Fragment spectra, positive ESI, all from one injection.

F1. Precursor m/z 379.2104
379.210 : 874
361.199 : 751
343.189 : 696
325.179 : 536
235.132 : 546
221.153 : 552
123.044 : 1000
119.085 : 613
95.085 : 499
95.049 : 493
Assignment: Ion formula C21H31O6+; adduct and structure open. Observed at 274 s.
Assigned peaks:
- 95.049 = C6H7O+
- 95.085 = C7H11+
- 119.085 = C9H11+
- 123.044 = C7H7O2+
- 221.153 = C14H21O2+
- 235.132 = C14H19O3+
- 325.179 = C21H25O3+ (loss of 3 H2O)
- 343.189 = C21H27O4+ (loss of 2 H2O)
- 379.210 = C21H31O6+ (precursor)

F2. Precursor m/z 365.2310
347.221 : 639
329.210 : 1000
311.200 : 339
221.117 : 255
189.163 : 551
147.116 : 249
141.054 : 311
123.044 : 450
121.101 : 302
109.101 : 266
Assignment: Ion formula C21H33O5+; adduct and structure open. Observed at 275 s.
Assigned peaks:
- 109.101 = C8H13+
- 121.101 = C9H13+
- 123.044 = C7H7O2+
- 141.054 = C7H9O3+
- 147.116 = C11H15+
- 189.163 = C14H21+
- 221.117 = C13H17O3+
- 311.200 = C21H27O2+ (loss of 3 H2O)
- 329.210 = C21H29O3+ (loss of 2 H2O)
- 347.221 = C21H31O4+ (loss of H2O)

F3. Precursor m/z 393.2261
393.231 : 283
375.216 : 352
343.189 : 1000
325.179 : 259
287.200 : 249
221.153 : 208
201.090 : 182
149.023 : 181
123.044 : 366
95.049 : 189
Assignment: Ion formula C22H33O6+; adduct and structure open. Observed at 276 s.
Assigned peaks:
- 95.049 = C6H7O+
- 123.044 = C7H7O2+
- 149.023 = C8H5O3+
- 201.090 = C13H13O2+
- 221.153 = C14H21O2+
- 287.200 = C19H27O2+
- 325.179 = C21H25O3+ (loss of CH8O3)
- 343.189 = C21H27O4+ (loss of CH6O2)
- 375.216 = C22H31O5+ (loss of H2O)

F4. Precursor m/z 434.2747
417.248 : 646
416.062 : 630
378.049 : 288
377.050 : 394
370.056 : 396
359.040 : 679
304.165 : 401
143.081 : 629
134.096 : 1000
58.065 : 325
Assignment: Likely formula C22H32N4O4 ([M+NH4]+, ion C22H36N5O4+). Observed at 278 s.
Assigned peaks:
- 58.065 = C3H8N+
- 134.096 = C9H12N+
- 143.081 = C6H11N2O2+
- 304.165 = C16H22N3O3+
- 417.248 = C22H33N4O4+ (loss of NH3)

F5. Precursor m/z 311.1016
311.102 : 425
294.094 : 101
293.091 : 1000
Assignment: Likely formula C17H14N2O4 ([M+H]+, ion C17H15N2O4+). Observed at 278 s.
Ranked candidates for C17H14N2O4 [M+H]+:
- 0.41 COc1cc(C=Cc2nc3c(C(=O)O)cccc3[nH]2)ccc1O
- 0.59 none of these
Assigned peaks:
- 293.091 = C17H13N2O3+ (loss of H2O)
- 311.102 = C17H15N2O4+ (precursor)

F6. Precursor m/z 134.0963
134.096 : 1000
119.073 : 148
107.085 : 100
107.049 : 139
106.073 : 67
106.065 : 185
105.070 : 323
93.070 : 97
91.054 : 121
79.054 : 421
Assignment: Ion formula C9H12N+; adduct and structure open. Possibly formed in the source. Observed at 279 s.
Assigned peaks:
- 79.054 = C6H7+ (loss of C3H5N)
- 91.054 = C7H7+ (loss of C2H5N)
- 93.070 = C7H9+ (loss of C2H3N)
- 105.070 = C8H9+ (loss of CH3N)
- 106.065 = C7H8N+ (loss of C2H4)
- 107.085 = C8H11+ (loss of HCN)
- 119.073 = C8H9N+•
- 134.096 = C9H12N+ (precursor)

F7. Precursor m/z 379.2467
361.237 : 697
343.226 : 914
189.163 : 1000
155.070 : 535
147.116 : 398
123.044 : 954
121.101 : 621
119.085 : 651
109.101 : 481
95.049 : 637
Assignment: Ion formula C22H35O5+; adduct and structure open. Class: Prenol lipids. Observed at 279 s.
Assigned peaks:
- 95.049 = C6H7O+
- 109.101 = C8H13+
- 119.085 = C9H11+
- 121.101 = C9H13+
- 123.044 = C7H7O2+
- 147.116 = C11H15+
- 155.070 = C8H11O3+
- 189.163 = C14H21+
- 343.226 = C22H31O3+ (loss of 2 H2O)
- 361.237 = C22H33O4+ (loss of H2O)

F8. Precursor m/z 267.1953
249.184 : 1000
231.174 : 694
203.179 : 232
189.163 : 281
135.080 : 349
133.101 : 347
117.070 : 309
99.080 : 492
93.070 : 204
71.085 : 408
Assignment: Likely formula C16H26O3 ([M+H]+, ion C16H27O3+). Observed at 279 s.
Assigned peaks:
- 71.085 = C5H11+
- 93.070 = C7H9+
- 99.080 = C6H11O+
- 117.070 = C9H9+
- 133.101 = C10H13+
- 135.080 = C9H11O+
- 189.163 = C14H21+ (loss of C2H6O3)
- 203.179 = C15H23+ (loss of CH2O2 + H2O)
- 231.174 = C16H23O+ (loss of 2 H2O)
- 249.184 = C16H25O2+ (loss of H2O)

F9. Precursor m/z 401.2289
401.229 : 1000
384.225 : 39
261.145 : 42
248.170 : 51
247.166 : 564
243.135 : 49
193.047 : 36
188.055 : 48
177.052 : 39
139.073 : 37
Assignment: Likely formula C22H34O5 ([M+Na]+, ion C22H34NaO5+). Observed at 280 s.
Assigned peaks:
- 139.073 = C6H12NaO2+
- 177.052 = C8H10NaO3+
- 193.047 = C8H10NaO4+
- 243.135 = C14H20NaO2+
- 247.166 = C14H24NaO2+
- 261.145 = C14H22NaO3+
- 401.229 = C22H34NaO5+ (precursor)

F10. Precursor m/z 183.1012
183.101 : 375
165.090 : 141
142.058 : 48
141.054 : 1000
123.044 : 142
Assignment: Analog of 2-Methyl-5-(prop-1-en-2-yl)cyclohex-3-enone (C=C(C)C1C=CC(C)C(=O)C1); mass difference +31.9898, +O2. (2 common, 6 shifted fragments) Ion C10H15O3+, neutral C10H14O3. Reads as two more oxygens. The scaffold is a hypothesis. Observed at 281 s.
Assigned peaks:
- 123.044 = C7H7O2+ (loss of C3H8O)
- 141.054 = C7H9O3+ (loss of C3H6)
- 165.090 = C10H13O2+ (loss of H2O)
- 183.101 = C10H15O3+ (precursor)

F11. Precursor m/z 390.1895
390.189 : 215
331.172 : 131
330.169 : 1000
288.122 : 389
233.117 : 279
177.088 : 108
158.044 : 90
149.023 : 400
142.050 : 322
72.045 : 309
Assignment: Likely formula C21H27NO6 ([M+H]+, ion C21H28NO6+). Observed at 281 s.
Assigned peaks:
- 142.050 = C6H8NO3+
- 149.023 = C8H5O3+
- 158.044 = C6H8NO4+
- 233.117 = C14H17O3+
- 288.122 = C16H18NO4+
- 330.169 = C19H24NO4+ (loss of C2H4O2)
- 390.189 = C21H28NO6+ (precursor)

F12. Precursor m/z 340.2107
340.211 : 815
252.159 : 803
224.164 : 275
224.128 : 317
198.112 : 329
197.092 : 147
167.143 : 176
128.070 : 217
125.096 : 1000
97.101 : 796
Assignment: Ion formula C18H30NO5+; adduct and structure open. Observed at 282 s.
Assigned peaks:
- 97.101 = C7H13+
- 125.096 = C8H13O+
- 128.070 = C6H10NO2+
- 167.143 = C11H19O+
- 198.112 = C10H16NO3+
- 224.128 = C12H18NO3+
- 224.164 = C13H22NO2+
- 252.159 = C14H22NO3+ (loss of C4H8O2)
- 340.211 = C18H30NO5+ (precursor)

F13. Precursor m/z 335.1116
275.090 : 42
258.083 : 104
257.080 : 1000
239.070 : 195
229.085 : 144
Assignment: Ion formula C17H19O7+; adduct and structure open. Observed at 283 s.
Assigned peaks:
- 229.085 = C14H13O3+
- 239.070 = C15H11O3+ (loss of C2H8O4)
- 257.080 = C15H13O4+ (loss of C2H6O3)
- 275.090 = C15H15O5+ (loss of C2H4O2)

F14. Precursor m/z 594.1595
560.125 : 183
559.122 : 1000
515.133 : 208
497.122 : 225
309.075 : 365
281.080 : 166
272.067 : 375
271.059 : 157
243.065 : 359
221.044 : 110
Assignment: Likely formula C30H24O12 ([M+NH4]+, ion C30H28NO12+). Observed at 283 s.
Ranked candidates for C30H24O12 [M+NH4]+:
- 0.20 COc1cc(O)c2c(c1)C1=C(c3c(O)c(O)cc(C)c3-c3cc(OC)cc(O)c3C(=O)O)C(=O)C(O)=CC1(C)OC2=O
- 0.03 COc1cc(O)c2c(c1)C1=CC(=O)C3(O)Oc4c(O)cc(C)c(-c5cc(OC)cc(O)c5C(=O)O)c4C3C1(C)OC2=O (in silico)
- 0.77 none of these
Assigned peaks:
- 221.044 = C11H9O5+
- 243.065 = C14H11O4+
- 271.059 = C15H11O5+
- 272.067 = C15H12O5+•
- 281.080 = C17H13O4+
- 309.075 = C18H13O5+
- 497.122 = C29H21O8+ (loss of CH7NO4)
- 515.133 = C29H23O9+ (loss of CH5NO3)
- 559.122 = C30H23O11+ (loss of H2O + NH3)

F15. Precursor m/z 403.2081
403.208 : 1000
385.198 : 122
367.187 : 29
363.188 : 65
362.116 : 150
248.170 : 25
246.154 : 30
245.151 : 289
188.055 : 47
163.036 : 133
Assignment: Likely formula C21H32O6 ([M+Na]+, ion C21H32NaO6+). Observed at 284 s.
Assigned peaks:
- 163.036 = C7H8NaO3+
- 245.151 = C14H22NaO2+
- 385.198 = C21H30NaO5+ (loss of H2O)
- 403.208 = C21H32NaO6+ (precursor)

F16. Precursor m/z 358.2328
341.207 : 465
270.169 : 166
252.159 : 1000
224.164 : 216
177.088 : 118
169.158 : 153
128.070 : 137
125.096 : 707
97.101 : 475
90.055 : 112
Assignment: Likely formula C17H28N2O5 ([M+NH4]+, ion C17H32N3O5+). Observed at 284 s.
Assigned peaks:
- 90.055 = C3H8NO2+
- 97.101 = C7H13+
- 125.096 = C8H13O+
- 128.070 = C6H10NO2+
- 169.158 = C11H21O+
- 224.164 = C13H22NO2+
- 252.159 = C14H22NO3+
- 270.169 = C14H24NO4+ (loss of C3H8N2O)
- 341.207 = C17H29N2O5+ (loss of NH3)

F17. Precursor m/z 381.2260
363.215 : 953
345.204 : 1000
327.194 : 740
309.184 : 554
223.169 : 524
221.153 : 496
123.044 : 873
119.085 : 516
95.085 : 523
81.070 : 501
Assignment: Ion formula C21H33O6+; adduct and structure open. Observed at 285 s.
Assigned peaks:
- 81.070 = C6H9+
- 95.085 = C7H11+
- 119.085 = C9H11+
- 123.044 = C7H7O2+
- 221.153 = C14H21O2+
- 223.169 = C14H23O2+
- 309.184 = C21H25O2+ (loss of H8O4)
- 327.194 = C21H27O3+ (loss of 3 H2O)
- 345.204 = C21H29O4+ (loss of 2 H2O)
- 363.215 = C21H31O5+ (loss of H2O)

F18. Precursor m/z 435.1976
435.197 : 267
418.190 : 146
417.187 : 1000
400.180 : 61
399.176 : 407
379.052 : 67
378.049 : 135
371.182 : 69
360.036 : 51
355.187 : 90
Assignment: Likely formula C21H32O8 ([M+Na]+, ion C21H32NaO8+). Observed at 285 s.
Assigned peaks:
- 355.187 = C20H28NaO4+ (loss of CH4O4)
- 371.182 = C20H28NaO5+ (loss of CH2O2 + H2O)
- 417.187 = C21H30NaO7+ (loss of H2O)
- 435.197 = C21H32NaO8+ (precursor)

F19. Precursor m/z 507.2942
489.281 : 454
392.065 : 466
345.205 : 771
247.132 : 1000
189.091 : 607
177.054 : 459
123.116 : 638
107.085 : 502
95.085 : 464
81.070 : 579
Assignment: Precursor ion composition C28H43O8+; no structure assigned. Observed at 286 s.
Assigned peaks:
- 81.070 = C6H9+
- 95.085 = C7H11+
- 107.085 = C8H11+
- 123.116 = C9H15+
- 177.054 = C10H9O3+
- 189.091 = C12H13O2+
- 247.132 = C15H19O3+
- 345.205 = C21H29O4+

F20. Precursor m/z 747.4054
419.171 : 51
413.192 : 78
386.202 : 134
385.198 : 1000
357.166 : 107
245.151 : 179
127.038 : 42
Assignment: Ion formula C42H60NaO10+; adduct and structure open. Observed at 287 s.
Assigned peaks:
- 127.038 = C6H7O3+
- 245.151 = C14H22NaO2+
- 357.166 = C19H26NaO5+
- 385.198 = C21H30NaO5+
- 413.192 = C22H30NaO6+

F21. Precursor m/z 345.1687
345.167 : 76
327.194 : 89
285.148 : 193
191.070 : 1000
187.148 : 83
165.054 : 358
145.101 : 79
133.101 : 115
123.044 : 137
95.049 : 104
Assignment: Ion formula C20H25O5+; adduct and structure open. Observed at 287 s.
Assigned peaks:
- 95.049 = C6H7O+
- 123.044 = C7H7O2+
- 133.101 = C10H13+
- 145.101 = C11H13+
- 165.054 = C9H9O3+
- 187.148 = C14H19+
- 191.070 = C11H11O3+
- 285.148 = C18H21O3+ (loss of C2H4O2)
- 345.167 = C20H25O5+ (precursor)

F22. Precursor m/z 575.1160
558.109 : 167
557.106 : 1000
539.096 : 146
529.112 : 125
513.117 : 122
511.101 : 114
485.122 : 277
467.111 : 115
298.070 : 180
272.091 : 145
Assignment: Likely formula C30H22O12 ([M+H]+, ion C30H23O12+). Observed at 288 s.
Assigned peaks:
- 467.111 = C28H19O7+
- 485.122 = C28H21O8+ (loss of C2H2O4)
- 511.101 = C29H19O9+ (loss of CH2O2 + H2O)
- 513.117 = C29H21O9+ (loss of CH2O3)
- 529.112 = C29H21O10+ (loss of CH2O2)
- 539.096 = C30H19O10+ (loss of 2 H2O)
- 557.106 = C30H21O11+ (loss of H2O)

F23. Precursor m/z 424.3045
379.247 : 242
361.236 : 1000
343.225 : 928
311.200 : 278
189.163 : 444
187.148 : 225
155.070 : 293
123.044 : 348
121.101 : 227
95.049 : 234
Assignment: Likely formula C24H38O5 ([M+NH4]+, ion C24H42NO5+). Observed at 288 s.
Assigned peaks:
- 95.049 = C6H7O+
- 121.101 = C9H13+
- 123.044 = C7H7O2+
- 155.070 = C8H11O3+
- 187.148 = C14H19+
- 189.163 = C14H21+
- 311.200 = C21H27O2+
- 343.225 = C22H31O3+ (loss of C2H11NO2)
- 361.236 = C22H33O4+ (loss of C2H9NO)
- 379.247 = C22H35O5+ (loss of C2H7N)

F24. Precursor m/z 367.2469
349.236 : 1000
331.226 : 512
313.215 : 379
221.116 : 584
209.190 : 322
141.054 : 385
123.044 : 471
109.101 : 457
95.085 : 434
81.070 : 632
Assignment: Ion formula C21H35O5+; adduct and structure open. Observed at 289 s.
Assigned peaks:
- 81.070 = C6H9+
- 95.085 = C7H11+
- 109.101 = C8H13+
- 123.044 = C7H7O2+
- 141.054 = C7H9O3+
- 209.190 = C14H25O+
- 221.116 = C13H17O3+
- 313.215 = C21H29O2+ (loss of 3 H2O)
- 331.226 = C21H31O3+ (loss of 2 H2O)
- 349.236 = C21H33O4+ (loss of H2O)

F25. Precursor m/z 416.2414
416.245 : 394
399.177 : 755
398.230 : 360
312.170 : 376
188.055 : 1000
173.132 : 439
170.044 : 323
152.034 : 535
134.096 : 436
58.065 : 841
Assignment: Likely formula C24H33NO5 ([M+H]+, ion C24H34NO5+). Observed at 290 s.
Assigned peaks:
- 58.065 = C3H8N+
- 134.096 = C9H12N+
- 152.034 = C7H6NO3+
- 170.044 = C7H8NO4+
- 173.132 = C13H17+
- 188.055 = C7H10NO5+
- 416.245 = C24H34NO5+ (precursor)

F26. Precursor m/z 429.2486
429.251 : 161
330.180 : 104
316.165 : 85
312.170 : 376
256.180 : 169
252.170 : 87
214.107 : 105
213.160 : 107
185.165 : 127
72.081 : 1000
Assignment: Ion formula C23H33N4O4+; adduct and structure open. Observed at 291 s.
Assigned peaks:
- 72.081 = C4H10N+
- 185.165 = C10H21N2O+
- 213.160 = C11H21N2O2+
- 214.107 = C10H16NO4+
- 252.170 = C13H22N3O2+
- 256.180 = C16H22N3+
- 312.170 = C18H22N3O2+
- 316.165 = C17H22N3O3+
- 330.180 = C18H24N3O3+ (loss of C5H9NO)
- 429.251 = C23H33N4O4+ (precursor)

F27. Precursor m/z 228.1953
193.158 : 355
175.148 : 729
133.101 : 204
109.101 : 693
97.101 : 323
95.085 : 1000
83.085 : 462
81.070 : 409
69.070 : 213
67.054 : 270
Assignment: Ion formula C13H26NO2+; adduct and structure open. Class: Fatty Acyls. Observed at 291 s.
Assigned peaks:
- 67.054 = C5H7+
- 69.070 = C5H9+
- 81.070 = C6H9+
- 83.085 = C6H11+
- 95.085 = C7H11+
- 97.101 = C7H13+
- 109.101 = C8H13+
- 133.101 = C10H13+ (loss of C3H13NO2)
- 175.148 = C13H19+ (loss of 2 H2O + NH3)
- 193.158 = C13H21O+ (loss of H2O + NH3)

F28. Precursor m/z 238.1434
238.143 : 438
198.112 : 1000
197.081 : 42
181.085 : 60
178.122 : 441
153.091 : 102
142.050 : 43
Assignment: Ion formula C13H20NO3+; adduct and structure open. Observed at 291 s.
Assigned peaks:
- 142.050 = C6H8NO3+ (loss of C7H12)
- 153.091 = C9H13O2+ (loss of C4H7NO)
- 178.122 = C11H16NO+ (loss of C2H4O2)
- 181.085 = C10H13O3+ (loss of C3H7N)
- 198.112 = C10H16NO3+ (loss of C3H4)
- 238.143 = C13H20NO3+ (precursor)

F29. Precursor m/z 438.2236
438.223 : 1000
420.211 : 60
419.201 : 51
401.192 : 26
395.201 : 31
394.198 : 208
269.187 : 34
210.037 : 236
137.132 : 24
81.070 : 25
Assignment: Likely formula C24H33NO5 ([M+Na]+, ion C24H33NNaO5+). Observed at 292 s.
Assigned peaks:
- 81.070 = C6H9+
- 137.132 = C10H17+
- 210.037 = C7H9NNaO5+
- 269.187 = C17H26NaO+
- 394.198 = C22H29NNaO4+ (loss of C2H4O)
- 438.223 = C24H33NNaO5+ (precursor)

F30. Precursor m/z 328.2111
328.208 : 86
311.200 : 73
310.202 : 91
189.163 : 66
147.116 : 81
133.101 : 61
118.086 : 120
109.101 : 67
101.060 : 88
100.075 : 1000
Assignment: Ion formula C17H30NO5+; adduct and structure open. Observed at 292 s.
Assigned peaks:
- 100.075 = C5H10NO+
- 101.060 = C5H9O2+
- 109.101 = C8H13+
- 118.086 = C5H12NO2+
- 133.101 = C10H13+
- 147.116 = C11H15+
- 189.163 = C14H21+
- 328.208 = C17H30NO5+ (precursor)

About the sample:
Source: Alternaria
Instrument: Q Exactive
Time: 3 weeks
Extract: ethyl acetate
Material: fungal culture extract
Method: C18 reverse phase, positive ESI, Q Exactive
Dataset: Chemical and Genetic Fungal Diversity
